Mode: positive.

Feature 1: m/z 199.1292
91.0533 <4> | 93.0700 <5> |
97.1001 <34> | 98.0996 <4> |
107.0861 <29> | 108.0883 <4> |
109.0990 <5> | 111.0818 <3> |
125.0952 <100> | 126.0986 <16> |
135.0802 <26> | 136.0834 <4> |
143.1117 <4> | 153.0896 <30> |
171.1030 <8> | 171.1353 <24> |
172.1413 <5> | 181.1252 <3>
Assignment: The ion is C11H19O3+. RT 4.4 min.
Peak formulas, by exact mass: 93.0700: C7H9+; 97.1001: C7H13+; 107.0861: C8H11+; 125.0952: C8H13O+; 135.0802: C9H11O+; 171.1030: C9H15O3+

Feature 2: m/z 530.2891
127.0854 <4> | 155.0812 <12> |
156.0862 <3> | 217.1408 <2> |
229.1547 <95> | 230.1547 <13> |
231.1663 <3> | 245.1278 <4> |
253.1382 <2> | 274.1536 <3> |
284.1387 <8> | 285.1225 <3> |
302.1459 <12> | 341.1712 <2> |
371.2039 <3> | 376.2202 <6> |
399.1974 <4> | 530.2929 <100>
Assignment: Ion C27H40N5O6+, likely [M+H]+ of C27H39N5O6; structure open. Class: Polypeptides. RT 3.4 min.
Chance of each structure for C27H39N5O6 [M+H]+: 49% CCC(C)C(NC(=O)C1CCCN1C(=O)C(Cc1ccccc1)NC(=O)C1CCCN1C(=O)CN)C(=O)O; 21% CC(C)CC(NC(=O)C1CCCN1C(=O)C(Cc1ccccc1)NC(=O)C1CCCN1C(=O)CN)C(=O)O; 30% not listed
Peak formulas, by exact mass: 155.0812: C7H11N2O2+; 229.1547: C11H21N2O3+; 230.1547: C15H20NO+; 302.1459: C11H20N5O5+; 530.2929: C27H40N5O6+ precursor

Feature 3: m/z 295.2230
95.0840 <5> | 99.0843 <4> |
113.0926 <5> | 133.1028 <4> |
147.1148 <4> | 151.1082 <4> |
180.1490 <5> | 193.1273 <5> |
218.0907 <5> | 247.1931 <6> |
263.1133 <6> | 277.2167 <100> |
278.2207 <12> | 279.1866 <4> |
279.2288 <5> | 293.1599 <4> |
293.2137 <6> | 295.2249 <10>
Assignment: Ion C18H31O3+, likely [M+H]+ of C18H30O3; structure open. Class: Fatty Acyls. RT 6.1 min.
Peak formulas, by exact mass: 133.1028: C10H13+; 277.2167: C18H29O2+; 295.2249: C18H31O3+ precursor

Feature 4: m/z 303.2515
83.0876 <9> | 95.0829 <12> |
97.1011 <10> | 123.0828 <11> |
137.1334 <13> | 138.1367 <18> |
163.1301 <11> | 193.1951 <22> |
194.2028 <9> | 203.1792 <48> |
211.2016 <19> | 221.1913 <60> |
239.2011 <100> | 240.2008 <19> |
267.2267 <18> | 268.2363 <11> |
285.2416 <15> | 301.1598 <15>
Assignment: The ion is C17H35O4+. RT 5.9 min.
Peak formulas, by exact mass: 97.1011: C7H13+; 137.1334: C10H17+; 193.1951: C14H25+; 203.1792: C15H23+; 221.1913: C15H25O+; 239.2011: C15H27O2+; 285.2416: C17H33O3+

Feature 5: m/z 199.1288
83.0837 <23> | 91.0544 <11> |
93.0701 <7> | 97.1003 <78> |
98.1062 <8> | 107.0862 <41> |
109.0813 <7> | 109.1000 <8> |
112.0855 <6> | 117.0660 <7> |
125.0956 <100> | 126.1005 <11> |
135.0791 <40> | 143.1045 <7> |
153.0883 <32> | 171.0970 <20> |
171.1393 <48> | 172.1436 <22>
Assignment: The ion is C11H19O3+. RT 4.4 min.
Peak formulas, by exact mass: 91.0544: C7H7+; 93.0701: C7H9+; 97.1003: C7H13+; 107.0862: C8H11+; 109.1000: C8H13+; 125.0956: C8H13O+; 135.0791: C9H11O+; 171.1393: C10H19O2+

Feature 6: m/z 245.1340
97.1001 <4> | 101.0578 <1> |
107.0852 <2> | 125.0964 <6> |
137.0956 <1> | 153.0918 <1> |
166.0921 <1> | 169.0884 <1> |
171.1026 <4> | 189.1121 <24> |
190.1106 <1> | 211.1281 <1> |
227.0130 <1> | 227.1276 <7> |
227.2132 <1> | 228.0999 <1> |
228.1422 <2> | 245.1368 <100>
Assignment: The ion is C12H21O5+. RT 3.1 min.
Peak formulas, by exact mass: 97.1001: C7H13+; 107.0852: C8H11+; 125.0964: C8H13O+; 153.0918: C9H13O2+; 171.1026: C9H15O3+; 189.1121: C9H17O4+; 227.1276: C12H19O4+; 245.1368: C12H21O5+ precursor

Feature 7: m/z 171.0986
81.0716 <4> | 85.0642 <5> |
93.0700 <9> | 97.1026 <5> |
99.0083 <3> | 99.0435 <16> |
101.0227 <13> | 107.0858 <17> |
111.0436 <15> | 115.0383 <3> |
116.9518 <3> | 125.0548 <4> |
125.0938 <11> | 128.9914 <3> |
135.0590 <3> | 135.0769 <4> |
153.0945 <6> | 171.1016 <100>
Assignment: Ion C9H15O3+, likely [M+H]+ of C9H14O3; structure open. RT 4.1 min.
Peak formulas, by exact mass: 81.0716: C6H9+; 85.0642: C5H9O+; 93.0700: C7H9+; 97.1026: C7H13+; 99.0083: C4H3O3+; 99.0435: C5H7O2+; 101.0227: C4H5O3+; 107.0858: C8H11+; 111.0436: C6H7O2+; 115.0383: C5H7O3+; 171.1016: C9H15O3+ precursor

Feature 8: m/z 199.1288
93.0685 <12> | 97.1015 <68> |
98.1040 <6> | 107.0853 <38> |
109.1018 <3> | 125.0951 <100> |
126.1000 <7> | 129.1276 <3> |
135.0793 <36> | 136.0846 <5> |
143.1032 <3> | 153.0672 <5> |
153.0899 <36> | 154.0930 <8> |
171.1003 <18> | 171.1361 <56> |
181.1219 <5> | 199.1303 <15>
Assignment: The ion is C11H19O3+. RT 4.4 min.
Peak formulas, by exact mass: 93.0685: C7H9+; 97.1015: C7H13+; 107.0853: C8H11+; 125.0951: C8H13O+; 135.0793: C9H11O+; 153.0899: C9H13O2+; 171.1003: C9H15O3+; 181.1219: C11H17O2+

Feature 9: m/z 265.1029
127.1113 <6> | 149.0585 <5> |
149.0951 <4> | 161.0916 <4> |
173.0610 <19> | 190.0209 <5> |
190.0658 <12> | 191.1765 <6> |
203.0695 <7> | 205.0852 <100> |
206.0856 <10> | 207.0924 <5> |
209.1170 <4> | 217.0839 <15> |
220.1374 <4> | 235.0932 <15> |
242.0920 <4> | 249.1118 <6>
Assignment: The ion is C14H17O5+. RT 3.8 min.
Peak formulas, by exact mass: 149.0585: C9H9O2+; 149.0951: C10H13O+; 173.0610: C11H9O2+; 203.0695: C12H11O3+; 205.0852: C12H13O3+; 209.1170: C12H17O3+

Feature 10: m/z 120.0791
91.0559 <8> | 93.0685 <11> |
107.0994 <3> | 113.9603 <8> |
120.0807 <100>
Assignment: The ion is C8H10N+. RT 0.8 min.
Peak formulas, by exact mass: 91.0559: C7H7+; 93.0685: C7H9+; 120.0807: C8H10N+ precursor

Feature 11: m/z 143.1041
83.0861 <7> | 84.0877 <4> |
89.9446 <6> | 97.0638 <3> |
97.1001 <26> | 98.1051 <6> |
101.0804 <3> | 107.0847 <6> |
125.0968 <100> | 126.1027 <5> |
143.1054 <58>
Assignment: Ion C8H15O2+, likely [M+H]+ of C8H14O2; structure open. Class: Lactones. RT 3.5 min.
Chance of each structure for C8H14O2 [M+H]+: 21% CCCC1CCCC(=O)O1; 12% gamma-Octanolactone, CCCCC1CCC(=O)O1; 67% not listed
Peak formulas, by exact mass: 83.0861: C6H11+; 97.1001: C7H13+; 107.0847: C8H11+; 125.0968: C8H13O+; 143.1054: C8H15O2+ precursor

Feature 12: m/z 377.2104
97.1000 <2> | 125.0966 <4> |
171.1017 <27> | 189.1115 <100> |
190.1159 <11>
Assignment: The ion is C18H33O8+. Class: Fatty Acyls. RT 3.3 min.
Peak formulas, by exact mass: 171.1017: C9H15O3+; 189.1115: C9H17O4+

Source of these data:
Sample origin: Mus musculus
Mass spectrometer: maXis
Preparation in this study: Mouse samples and SA113 culture extracts (EtOAc/CHCl3 or MeOH) analysed by LC-MS on a maXis qTOF instrument.
Group: G1
Title: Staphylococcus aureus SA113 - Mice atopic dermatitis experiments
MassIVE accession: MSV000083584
